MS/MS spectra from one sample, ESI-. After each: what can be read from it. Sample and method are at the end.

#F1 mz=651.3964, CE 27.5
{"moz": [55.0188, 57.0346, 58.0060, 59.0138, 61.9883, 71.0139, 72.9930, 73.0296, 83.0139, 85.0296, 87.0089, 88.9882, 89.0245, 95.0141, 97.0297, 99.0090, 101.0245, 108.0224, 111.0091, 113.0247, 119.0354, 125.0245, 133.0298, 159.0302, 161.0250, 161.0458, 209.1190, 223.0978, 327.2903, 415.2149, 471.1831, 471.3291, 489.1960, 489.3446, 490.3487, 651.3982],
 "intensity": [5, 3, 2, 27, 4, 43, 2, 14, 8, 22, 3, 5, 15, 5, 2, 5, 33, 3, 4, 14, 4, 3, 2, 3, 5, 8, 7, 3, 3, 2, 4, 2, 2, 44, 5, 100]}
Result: C32H59O13-; most likely C32H60O13 as [M-H]-. No structure assigned. Confidence 0.98.
Annotated peaks: 651.3982 precursor; 489.3446 C26H49O8- (loss of C6H10O5); 327.2903 C20H39O3-; 223.0978 C12H15O4-; 209.1190 C12H17O3-; 161.0458 C6H9O5-; 161.0250 C9H5O3-; 159.0302 C6H7O5-; 133.0298 C8H5O2-; 125.0245 C6H5O3-; 119.0354 C4H7O4-; 113.0247 C5H5O3-; 111.0091 C5H3O3-; 101.0245 C4H5O3-; 99.0090 C4H3O3-; 97.0297 C5H5O2-; 95.0141 C5H3O2-; 89.0245 C3H5O3-; 88.9882 C2HO4-; 87.0089 C3H3O3-; 85.0296 C4H5O2-; 83.0139 C4H3O2-; 73.0296 C3H5O2-; 72.9930 C2HO3-; 71.0139 C3H3O2-; 59.0138 C2H3O2-; 57.0346 C3H5O-; 55.0188 C3H3O-

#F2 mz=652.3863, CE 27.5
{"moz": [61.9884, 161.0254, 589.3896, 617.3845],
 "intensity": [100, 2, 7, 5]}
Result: No confident match or formula.

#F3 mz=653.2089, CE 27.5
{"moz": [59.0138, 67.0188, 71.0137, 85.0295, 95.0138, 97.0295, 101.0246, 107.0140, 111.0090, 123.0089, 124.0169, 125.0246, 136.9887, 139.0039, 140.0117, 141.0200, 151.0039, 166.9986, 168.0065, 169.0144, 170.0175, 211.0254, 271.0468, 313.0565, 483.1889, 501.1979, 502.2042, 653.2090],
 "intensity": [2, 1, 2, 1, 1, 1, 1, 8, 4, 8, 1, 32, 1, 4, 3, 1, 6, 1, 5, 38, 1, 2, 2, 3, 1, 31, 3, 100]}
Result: Level 3: related to the [M-H]- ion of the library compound, CCCCC(OC1OC(COC(=O)c2cc(O)c(O)c(O)c2)C(OC(=O)c2cc(O)c(O)c(O)c2)C(O)C1O)C(C)CC(=O)O, with +CH2 (+14.0157 Da). Ion C30H37O16-, neutral C30H38O16. Probably one more CH2 (methylated form or homolog); the site is not known. The link is tentative. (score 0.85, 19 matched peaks).
Annotated peaks: 653.2090 precursor; 501.1979 C23H33O12- (loss of C7H4O4); 483.1889 C23H31O11- (loss of C7H6O5); 313.0565 C13H13O9-; 271.0468 C11H11O8-; 211.0254 C9H7O6-; 169.0144 C7H5O5-; 168.0065 C7H4O5-•; 125.0246 C6H5O3-; 101.0246 C4H5O3-; 95.0138 C5H3O2-; 59.0138 C2H3O2-

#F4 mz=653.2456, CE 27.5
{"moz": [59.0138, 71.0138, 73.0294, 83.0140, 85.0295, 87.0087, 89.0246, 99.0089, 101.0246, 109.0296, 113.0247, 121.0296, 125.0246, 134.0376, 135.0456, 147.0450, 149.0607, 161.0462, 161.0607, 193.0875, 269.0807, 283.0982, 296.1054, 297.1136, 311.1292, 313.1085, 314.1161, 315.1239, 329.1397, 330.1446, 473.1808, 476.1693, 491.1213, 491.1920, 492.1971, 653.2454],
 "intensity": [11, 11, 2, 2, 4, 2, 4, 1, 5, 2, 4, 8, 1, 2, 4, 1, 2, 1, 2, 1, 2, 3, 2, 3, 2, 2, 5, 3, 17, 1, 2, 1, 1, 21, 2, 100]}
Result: C31H41O15-; most likely C31H42O15 as [M-H]-. No structure assigned. Confidence 0.99.
Annotated peaks: 653.2454 precursor; 491.1920 C25H31O10- (loss of C6H10O5); 491.1213 C23H23O12- (loss of C8H18O3); 473.1808 C25H29O9- (loss of C6H12O6); 329.1397 C19H21O5-; 315.1239 C18H19O5-; 314.1161 C18H18O5-•; 313.1085 C18H17O5-; 311.1292 C19H19O4-; 297.1136 C18H17O4-; 283.0982 C17H15O4-; 193.0875 C11H13O3-; 161.0607 C10H9O2-; 161.0462 C6H9O5-; 149.0607 C9H9O2-; 147.0450 C9H7O2-; 135.0456 C8H7O2-; 134.0376 C8H6O2-•; 125.0246 C6H5O3-; 121.0296 C7H5O2-; 113.0247 C5H5O3-; 109.0296 C6H5O2-; 101.0246 C4H5O3-; 99.0089 C4H3O3-; 89.0246 C3H5O3-; 87.0087 C3H3O3-; 85.0295 C4H5O2-; 83.0140 C4H3O2-; 73.0294 C3H5O2-; 71.0138 C3H3O2-; 59.0138 C2H3O2-

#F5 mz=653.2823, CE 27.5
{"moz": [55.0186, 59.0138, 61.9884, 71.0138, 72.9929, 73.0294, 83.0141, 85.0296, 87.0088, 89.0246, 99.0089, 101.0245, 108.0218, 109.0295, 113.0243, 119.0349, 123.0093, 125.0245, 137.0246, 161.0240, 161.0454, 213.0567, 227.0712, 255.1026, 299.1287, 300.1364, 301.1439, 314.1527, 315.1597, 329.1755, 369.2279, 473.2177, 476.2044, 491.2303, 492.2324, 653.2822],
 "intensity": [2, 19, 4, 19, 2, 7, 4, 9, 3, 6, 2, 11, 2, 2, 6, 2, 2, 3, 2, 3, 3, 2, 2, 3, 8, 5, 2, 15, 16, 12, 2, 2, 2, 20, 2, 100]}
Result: Composition C32H45O14-; not identified further. Confidence 0.98.
Annotated peaks: 653.2822 precursor; 491.2303 C26H35O9- (loss of C6H10O5); 473.2177 C26H33O8- (loss of C6H12O6); 369.2279 C20H33O6-; 329.1755 C20H25O4-; 315.1597 C19H23O4-; 314.1527 C19H22O4-•; 301.1439 C18H21O4-; 300.1364 C18H20O4-•; 299.1287 C18H19O4-; 255.1026 C16H15O3-; 227.0712 C14H11O3-; 213.0567 C13H9O3-; 161.0454 C6H9O5-; 161.0240 C9H5O3-; 137.0246 C7H5O3-; 125.0245 C6H5O3-; 119.0349 C4H7O4-; 113.0243 C5H5O3-; 109.0295 C6H5O2-; 108.0218 C6H4O2-•; 101.0245 C4H5O3-; 99.0089 C4H3O3-; 89.0246 C3H5O3-; 87.0088 C3H3O3-; 85.0296 C4H5O2-; 83.0141 C4H3O2-; 73.0294 C3H5O2-; 72.9929 C2HO3-; 71.0138 C3H3O2-; 59.0138 C2H3O2-; 55.0186 C3H3O-

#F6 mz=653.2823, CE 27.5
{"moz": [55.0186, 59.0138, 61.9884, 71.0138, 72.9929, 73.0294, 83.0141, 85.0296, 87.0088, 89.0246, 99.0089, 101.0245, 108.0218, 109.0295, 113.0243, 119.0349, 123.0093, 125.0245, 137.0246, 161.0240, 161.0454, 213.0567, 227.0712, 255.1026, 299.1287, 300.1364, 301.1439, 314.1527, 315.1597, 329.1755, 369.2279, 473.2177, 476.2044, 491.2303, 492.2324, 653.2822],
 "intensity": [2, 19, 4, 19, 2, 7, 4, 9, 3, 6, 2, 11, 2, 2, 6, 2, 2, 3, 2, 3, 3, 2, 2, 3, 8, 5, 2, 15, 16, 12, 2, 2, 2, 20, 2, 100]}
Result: Composition C32H45O14-; not identified further. Confidence 0.98.
Annotated peaks: 653.2822 precursor; 491.2303 C26H35O9- (loss of C6H10O5); 473.2177 C26H33O8- (loss of C6H12O6); 369.2279 C20H33O6-; 329.1755 C20H25O4-; 315.1597 C19H23O4-; 314.1527 C19H22O4-•; 301.1439 C18H21O4-; 300.1364 C18H20O4-•; 299.1287 C18H19O4-; 255.1026 C16H15O3-; 227.0712 C14H11O3-; 213.0567 C13H9O3-; 161.0454 C6H9O5-; 161.0240 C9H5O3-; 137.0246 C7H5O3-; 125.0245 C6H5O3-; 119.0349 C4H7O4-; 113.0243 C5H5O3-; 109.0295 C6H5O2-; 108.0218 C6H4O2-•; 101.0245 C4H5O3-; 99.0089 C4H3O3-; 89.0246 C3H5O3-; 87.0088 C3H3O3-; 85.0296 C4H5O2-; 83.0141 C4H3O2-; 73.0294 C3H5O2-; 72.9929 C2HO3-; 71.0138 C3H3O2-; 59.0138 C2H3O2-; 55.0186 C3H3O-

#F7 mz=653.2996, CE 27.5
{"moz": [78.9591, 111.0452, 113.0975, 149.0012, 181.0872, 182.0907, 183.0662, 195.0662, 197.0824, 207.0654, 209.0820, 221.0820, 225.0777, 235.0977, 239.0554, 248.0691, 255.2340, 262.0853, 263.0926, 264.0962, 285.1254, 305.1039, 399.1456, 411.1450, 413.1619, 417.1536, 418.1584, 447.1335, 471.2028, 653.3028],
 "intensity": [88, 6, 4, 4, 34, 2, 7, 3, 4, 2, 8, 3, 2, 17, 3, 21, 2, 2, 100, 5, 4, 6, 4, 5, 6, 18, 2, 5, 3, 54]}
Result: Unknown.

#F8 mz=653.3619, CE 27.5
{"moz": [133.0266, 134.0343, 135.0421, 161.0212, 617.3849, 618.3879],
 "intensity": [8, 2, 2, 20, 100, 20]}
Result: No annotation.

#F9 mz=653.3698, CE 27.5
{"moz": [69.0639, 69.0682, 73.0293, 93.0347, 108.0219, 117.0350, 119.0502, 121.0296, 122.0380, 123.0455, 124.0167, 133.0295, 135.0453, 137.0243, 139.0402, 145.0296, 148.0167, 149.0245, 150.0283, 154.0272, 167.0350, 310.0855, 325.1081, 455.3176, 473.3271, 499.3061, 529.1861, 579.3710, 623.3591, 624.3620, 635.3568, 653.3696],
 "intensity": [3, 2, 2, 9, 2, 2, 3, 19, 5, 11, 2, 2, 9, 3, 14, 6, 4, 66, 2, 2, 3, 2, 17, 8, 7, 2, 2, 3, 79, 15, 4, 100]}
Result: Level 4: C38H54O9 | [M-H]-.
Annotated peaks: 653.3696 precursor; 623.3591 C37H51O8- (loss of CH2O); 579.3710 C36H51O6- (loss of C2H2O3); 473.3271 C29H45O5- (loss of C9H8O4); 455.3176 C29H43O4- (loss of C9H10O5); 325.1081 C19H17O5-; 149.0245 C8H5O3-; 145.0296 C9H5O2-; 139.0402 C7H7O3-; 137.0243 C7H5O3-; 135.0453 C8H7O2-; 123.0455 C7H7O2-; 121.0296 C7H5O2-; 119.0502 C8H7O-; 93.0347 C6H5O-

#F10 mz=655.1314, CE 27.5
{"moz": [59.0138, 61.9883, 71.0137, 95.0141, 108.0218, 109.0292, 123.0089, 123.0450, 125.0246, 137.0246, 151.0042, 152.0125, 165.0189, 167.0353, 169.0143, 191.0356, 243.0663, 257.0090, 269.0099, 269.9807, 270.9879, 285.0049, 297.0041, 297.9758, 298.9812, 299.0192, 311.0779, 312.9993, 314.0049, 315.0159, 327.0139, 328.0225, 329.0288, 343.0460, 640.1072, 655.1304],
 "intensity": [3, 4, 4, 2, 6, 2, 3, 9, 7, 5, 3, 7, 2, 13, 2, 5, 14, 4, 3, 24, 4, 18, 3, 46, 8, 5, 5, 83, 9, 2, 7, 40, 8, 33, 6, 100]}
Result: Composition C31H27O16-; not identified further. Confidence 0.90.
Annotated peaks: 655.1304 precursor; 343.0460 C17H11O8-; 311.0779 C14H15O8-; 243.0663 C14H11O4-; 191.0356 C10H7O4-; 167.0353 C8H7O4-; 137.0246 C7H5O3-; 125.0246 C6H5O3-; 123.0450 C7H7O2-; 71.0137 C3H3O2-

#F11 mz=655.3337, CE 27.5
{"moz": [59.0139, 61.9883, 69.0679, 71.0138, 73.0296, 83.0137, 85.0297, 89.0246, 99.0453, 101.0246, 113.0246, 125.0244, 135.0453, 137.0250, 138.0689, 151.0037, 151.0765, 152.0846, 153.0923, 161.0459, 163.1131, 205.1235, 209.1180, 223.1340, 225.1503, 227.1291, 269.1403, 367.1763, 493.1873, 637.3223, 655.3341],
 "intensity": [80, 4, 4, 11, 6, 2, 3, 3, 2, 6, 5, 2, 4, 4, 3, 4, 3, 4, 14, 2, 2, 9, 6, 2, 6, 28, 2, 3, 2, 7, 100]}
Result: Ion formula probably C33H51O13-. Confidence 0.81.
Annotated peaks: 655.3341 precursor; 637.3223 C33H49O12- (loss of H2O); 367.1763 C19H27O7-; 227.1291 C12H19O4-; 225.1503 C13H21O3-; 209.1180 C12H17O3-; 205.1235 C13H17O2-; 153.0923 C9H13O2-; 137.0250 C7H5O3-; 135.0453 C8H7O2-; 113.0246 C5H5O3-; 101.0246 C4H5O3-; 89.0246 C3H5O3-; 85.0297 C4H5O2-; 73.0296 C3H5O2-; 71.0138 C3H3O2-; 59.0139 C2H3O2-

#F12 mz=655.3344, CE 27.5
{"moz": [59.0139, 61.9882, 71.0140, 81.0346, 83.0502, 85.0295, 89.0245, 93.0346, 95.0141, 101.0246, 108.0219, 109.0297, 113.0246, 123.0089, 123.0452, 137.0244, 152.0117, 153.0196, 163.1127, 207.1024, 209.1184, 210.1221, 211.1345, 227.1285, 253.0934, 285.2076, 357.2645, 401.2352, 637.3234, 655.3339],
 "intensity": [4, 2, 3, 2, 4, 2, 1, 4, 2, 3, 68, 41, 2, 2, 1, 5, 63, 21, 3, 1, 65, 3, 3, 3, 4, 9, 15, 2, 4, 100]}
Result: Ion C33H51O13-; neutral C33H52O13, RDBE 8; structure open.
Annotated peaks: 655.3339 precursor; 637.3234 C33H49O12- (loss of H2O); 357.2645 C20H37O5-; 285.2076 C16H29O4-; 253.0934 C9H17O8-; 211.1345 C12H19O3-; 209.1184 C12H17O3-; 153.0196 C7H5O4-; 152.0117 C7H4O4-•; 137.0244 C7H5O3-; 109.0297 C6H5O2-; 108.0219 C6H4O2-•; 93.0346 C6H5O-; 83.0502 C5H7O-; 71.0140 C3H3O2-; 59.0139 C2H3O2-

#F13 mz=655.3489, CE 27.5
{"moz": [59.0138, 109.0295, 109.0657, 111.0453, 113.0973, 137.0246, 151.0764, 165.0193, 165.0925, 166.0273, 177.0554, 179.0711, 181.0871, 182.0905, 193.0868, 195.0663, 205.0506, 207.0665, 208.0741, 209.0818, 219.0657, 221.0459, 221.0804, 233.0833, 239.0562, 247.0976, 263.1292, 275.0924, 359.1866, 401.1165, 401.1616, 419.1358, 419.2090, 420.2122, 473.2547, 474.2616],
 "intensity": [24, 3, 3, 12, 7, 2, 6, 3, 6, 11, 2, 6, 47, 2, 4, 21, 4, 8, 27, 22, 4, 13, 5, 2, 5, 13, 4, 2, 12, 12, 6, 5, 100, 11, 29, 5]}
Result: C37H51O10-; most likely C37H52O10 as [M-H]-. No structure assigned. Confidence 0.98.
Annotated peaks: 473.2547 C27H37O7- (loss of C10H14O3); 419.2090 C23H31O7-; 419.1358 C21H23O9-; 401.1616 C22H25O7-; 359.1866 C21H27O5-; 247.0976 C14H15O4-; 239.0562 C11H11O6-; 221.0459 C11H9O5-; 209.0818 C11H13O4-; 208.0741 C11H12O4-•; 207.0665 C11H11O4-; 205.0506 C11H9O4-; 195.0663 C10H11O4-; 181.0871 C10H13O3-; 179.0711 C10H11O3-; 166.0273 C8H6O4-•; 165.0925 C10H13O2-; 151.0764 C9H11O2-; 113.0973 C7H13O-; 111.0453 C6H7O2-; 59.0138 C2H3O2-

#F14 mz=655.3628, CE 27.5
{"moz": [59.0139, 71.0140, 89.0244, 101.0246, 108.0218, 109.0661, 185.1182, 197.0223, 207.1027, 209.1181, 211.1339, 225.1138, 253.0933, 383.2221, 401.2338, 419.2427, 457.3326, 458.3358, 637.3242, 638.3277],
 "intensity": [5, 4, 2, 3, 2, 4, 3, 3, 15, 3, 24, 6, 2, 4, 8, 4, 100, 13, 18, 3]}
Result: Unassigned.

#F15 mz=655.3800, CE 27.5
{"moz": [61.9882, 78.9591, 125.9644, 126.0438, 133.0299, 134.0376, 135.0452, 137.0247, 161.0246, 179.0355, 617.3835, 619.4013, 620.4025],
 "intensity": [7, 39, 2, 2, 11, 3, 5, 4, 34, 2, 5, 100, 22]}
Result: No annotation.

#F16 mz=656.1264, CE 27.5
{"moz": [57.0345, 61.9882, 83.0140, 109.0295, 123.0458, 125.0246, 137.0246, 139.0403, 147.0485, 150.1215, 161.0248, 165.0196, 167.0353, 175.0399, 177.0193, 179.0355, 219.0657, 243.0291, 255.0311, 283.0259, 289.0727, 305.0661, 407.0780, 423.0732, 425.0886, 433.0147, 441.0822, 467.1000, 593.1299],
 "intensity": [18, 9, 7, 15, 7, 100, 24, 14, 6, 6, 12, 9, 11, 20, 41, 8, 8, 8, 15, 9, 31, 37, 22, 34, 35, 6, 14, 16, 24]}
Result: C30H26NO16- fits the precursor and fragments; [M-H]- of C30H27NO16. Structure not assigned.
Annotated peaks: 467.1000 C24H19O10- (loss of C6H7NO6); 441.0822 C22H17O10-; 425.0886 C22H17O9-; 423.0732 C22H15O9-; 407.0780 C22H15O8-; 305.0661 C15H13O7-; 289.0727 C15H13O6-; 219.0657 C12H11O4-; 179.0355 C9H7O4-; 177.0193 C9H5O4-; 175.0399 C10H7O3-; 167.0353 C8H7O4-; 165.0196 C8H5O4-; 161.0248 C9H5O3-; 139.0403 C7H7O3-; 137.0246 C7H5O3-; 125.0246 C6H5O3-; 123.0458 C7H7O2-; 109.0295 C6H5O2-; 83.0140 C4H3O2-; 57.0345 C3H5O-

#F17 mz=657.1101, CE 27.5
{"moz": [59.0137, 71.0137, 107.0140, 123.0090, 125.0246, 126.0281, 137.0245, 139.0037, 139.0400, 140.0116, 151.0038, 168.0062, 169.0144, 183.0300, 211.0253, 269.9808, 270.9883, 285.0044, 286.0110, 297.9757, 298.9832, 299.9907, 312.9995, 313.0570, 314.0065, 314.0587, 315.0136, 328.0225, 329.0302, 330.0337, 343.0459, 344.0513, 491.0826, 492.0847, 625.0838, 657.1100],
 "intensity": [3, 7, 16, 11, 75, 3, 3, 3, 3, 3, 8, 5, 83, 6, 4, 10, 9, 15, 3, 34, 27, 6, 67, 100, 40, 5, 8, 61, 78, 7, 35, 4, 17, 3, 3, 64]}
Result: C30H25O17-; most likely C30H26O17 as [M-H]-. No structure assigned. Likely class: Tannins. Confidence 1.00.
Annotated peaks: 657.1100 precursor; 491.0826 C22H19O13- (loss of C8H6O4); 343.0459 C17H11O8-; 329.0302 C16H9O8-; 313.0570 C13H13O9-; 183.0300 C8H7O5-; 169.0144 C7H5O5-; 125.0246 C6H5O3-; 71.0137 C3H3O2-
Candidates for C30H26O17 [M-H]-, with the chance of each: 0.09 COc1cc2c(=O)oc3c(OC)c(OC4OC(CO)C(O)C(OC(=O)c5cc(O)c(O)c(O)c5)C4O)cc4c(=O)oc(c1OC)c2c34; 0.08 COc1cc2c(=O)oc3c(OC)c(OC4OC(COC(=O)c5cc(O)c(O)c(O)c5)C(O)C(O)C4O)cc4c(=O)oc(c1OC)c2c34 (in silico); 0.04 COc1cc2c(=O)oc3c(OC)c(OC4OC(CO)C(OC(=O)c5cc(O)c(O)c(O)c5)C(O)C4O)cc4c(=O)oc(c1OC)c2c34; 0.79 not listed

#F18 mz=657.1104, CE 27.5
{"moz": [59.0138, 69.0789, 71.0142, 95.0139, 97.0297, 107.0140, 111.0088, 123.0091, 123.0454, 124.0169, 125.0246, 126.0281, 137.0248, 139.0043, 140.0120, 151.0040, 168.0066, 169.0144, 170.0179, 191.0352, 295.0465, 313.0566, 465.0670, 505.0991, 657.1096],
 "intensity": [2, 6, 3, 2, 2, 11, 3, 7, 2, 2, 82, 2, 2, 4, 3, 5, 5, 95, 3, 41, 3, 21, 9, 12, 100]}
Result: C30H25O17-; most likely C30H26O17 as [M-H]-. No structure assigned. Confidence 0.99.
Annotated peaks: 657.1096 precursor; 505.0991 C23H21O13- (loss of C7H4O4); 465.0670 C20H17O13- (loss of C10H8O4); 313.0566 C13H13O9-; 191.0352 C10H7O4-; 169.0144 C7H5O5-; 125.0246 C6H5O3-

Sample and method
Source given for the study: Callistemon rigidus
Instrument: Q Exactive
Study: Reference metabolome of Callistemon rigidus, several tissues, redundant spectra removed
